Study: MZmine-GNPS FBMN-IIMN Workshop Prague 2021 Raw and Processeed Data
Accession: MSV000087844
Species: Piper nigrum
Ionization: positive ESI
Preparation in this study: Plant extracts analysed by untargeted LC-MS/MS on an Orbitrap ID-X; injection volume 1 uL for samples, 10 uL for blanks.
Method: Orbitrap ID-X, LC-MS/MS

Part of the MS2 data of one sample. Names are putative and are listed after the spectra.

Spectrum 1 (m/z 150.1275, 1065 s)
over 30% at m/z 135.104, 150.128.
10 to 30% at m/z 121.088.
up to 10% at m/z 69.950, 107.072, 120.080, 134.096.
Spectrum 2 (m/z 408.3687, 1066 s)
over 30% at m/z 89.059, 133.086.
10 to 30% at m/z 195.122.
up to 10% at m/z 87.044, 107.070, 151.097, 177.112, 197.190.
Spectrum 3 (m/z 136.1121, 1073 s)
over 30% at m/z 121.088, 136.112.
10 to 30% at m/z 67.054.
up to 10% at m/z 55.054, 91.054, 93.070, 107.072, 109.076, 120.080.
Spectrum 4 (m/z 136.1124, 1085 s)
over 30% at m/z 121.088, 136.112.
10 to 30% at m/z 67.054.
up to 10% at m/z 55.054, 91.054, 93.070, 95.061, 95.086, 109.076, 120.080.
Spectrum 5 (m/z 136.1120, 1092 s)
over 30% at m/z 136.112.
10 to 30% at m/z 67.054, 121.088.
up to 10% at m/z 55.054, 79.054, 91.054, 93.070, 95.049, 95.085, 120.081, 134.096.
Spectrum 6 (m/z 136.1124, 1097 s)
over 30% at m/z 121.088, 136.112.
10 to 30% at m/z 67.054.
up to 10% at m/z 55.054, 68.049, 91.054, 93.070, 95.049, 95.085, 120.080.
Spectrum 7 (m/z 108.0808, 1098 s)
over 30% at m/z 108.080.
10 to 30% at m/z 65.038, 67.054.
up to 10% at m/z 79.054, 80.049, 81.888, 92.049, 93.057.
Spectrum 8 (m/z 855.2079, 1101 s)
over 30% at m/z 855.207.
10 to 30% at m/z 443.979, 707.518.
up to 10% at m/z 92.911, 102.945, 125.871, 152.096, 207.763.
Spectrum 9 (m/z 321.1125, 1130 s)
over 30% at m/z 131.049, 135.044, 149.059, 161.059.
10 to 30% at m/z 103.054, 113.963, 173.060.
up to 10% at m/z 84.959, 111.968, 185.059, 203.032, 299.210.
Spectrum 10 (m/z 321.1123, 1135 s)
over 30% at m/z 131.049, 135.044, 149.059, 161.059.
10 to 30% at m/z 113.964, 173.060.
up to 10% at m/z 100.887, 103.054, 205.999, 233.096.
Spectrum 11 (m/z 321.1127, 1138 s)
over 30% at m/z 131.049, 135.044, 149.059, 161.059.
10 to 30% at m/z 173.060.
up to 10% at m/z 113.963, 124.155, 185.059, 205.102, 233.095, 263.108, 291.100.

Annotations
1 (150.1275): Composition C10H16N+; not identified further.
Fragment ions: 120.080 = C8H10N+ (C2H6 lost); 121.088 = C8H11N+•; 134.096 = C9H12N+ (CH4 lost); 135.104 = C9H13N+•; 150.128 = precursor
2 (408.3687): Likely formula C22H46O5 ([M+NH4]+, ion C22H50NO5+). Class: Organooxygen compounds.
Chance of each structure for C22H46O5 [M+NH4]+: 2-[2-[2-(2-tetradecoxyethoxy)ethoxy]ethoxy]ethanol, CCCCCCCCCCCCCCOCCOCCOCCOCCO, p=0.58; not listed, p=0.42
Fragment ions: 87.044 = C4H7O2+; 151.097 = C6H15O4+; 195.122 = C8H19O5+; 197.190 = C13H25O+
3 (136.1121): Composition C9H14N+; not identified further.
Fragment ions: 55.054 = C4H7+ (C5H7N lost); 67.054 = C5H7+ (C4H7N lost); 91.054 = C7H7+ (C2H7N lost); 93.070 = C7H9+ (C2H5N lost); 120.080 = C8H10N+ (CH4 lost); 121.088 = C8H11N+•; 136.112 = precursor
4 (136.1124): Composition C9H14N+; not identified further.
Fragment ions: 55.054 = C4H7+ (C5H7N lost); 67.054 = C5H7+ (C4H7N lost); 120.080 = C8H10N+ (CH4 lost); 121.088 = C8H11N+•; 136.112 = precursor
5 (136.1120): Composition C9H14N+; not identified further.
Fragment ions: 55.054 = C4H7+ (C5H7N lost); 67.054 = C5H7+ (C4H7N lost); 91.054 = C7H7+ (C2H7N lost); 93.070 = C7H9+ (C2H5N lost); 95.085 = C7H11+ (C2H3N lost); 120.081 = C8H10N+ (CH4 lost); 121.088 = C8H11N+•; 136.112 = precursor
6 (136.1124): Composition C9H14N+; not identified further.
Fragment ions: 55.054 = C4H7+ (C5H7N lost); 67.054 = C5H7+ (C4H7N lost); 91.054 = C7H7+ (C2H7N lost); 93.070 = C7H9+ (C2H5N lost); 120.080 = C8H10N+ (CH4 lost); 121.088 = C8H11N+•; 136.112 = precursor
7 (108.0808): Composition C7H10N+; not identified further.
Fragment ions: 65.038 = C5H5+ (C2H5N lost); 67.054 = C5H7+ (C2H3N lost); 79.054 = C6H7+ (CH3N lost); 80.049 = C5H6N+ (C2H4 lost); 92.049 = C6H6N+ (CH4 lost); 93.057 = C6H7N+•; 108.080 = precursor
8 (855.2079): Not annotated.
9 (321.1125): Composition C20H17O4+; not identified further.
Fragment ions: 103.054 = C8H7+; 131.049 = C9H7O+; 135.044 = C8H7O2+; 149.059 = C9H9O2+; 161.059 = C10H9O2+; 173.060 = C11H9O2+; 185.059 = C12H9O2+
10 (321.1123): Composition C20H17O4+; not identified further.
Fragment ions: 103.054 = C8H7+; 131.049 = C9H7O+; 135.044 = C8H7O2+; 149.059 = C9H9O2+; 161.059 = C10H9O2+; 173.060 = C11H9O2+; 233.096 = C17H13O+ (C3H4O3 lost)
11 (321.1127): Composition C20H17O4+; not identified further.
Fragment ions: 131.049 = C9H7O+; 135.044 = C8H7O2+; 149.059 = C9H9O2+; 161.059 = C10H9O2+; 173.060 = C11H9O2+; 185.059 = C12H9O2+; 233.095 = C17H13O+ (C3H4O3 lost); 291.100 = C19H15O3+ (CH2O lost)
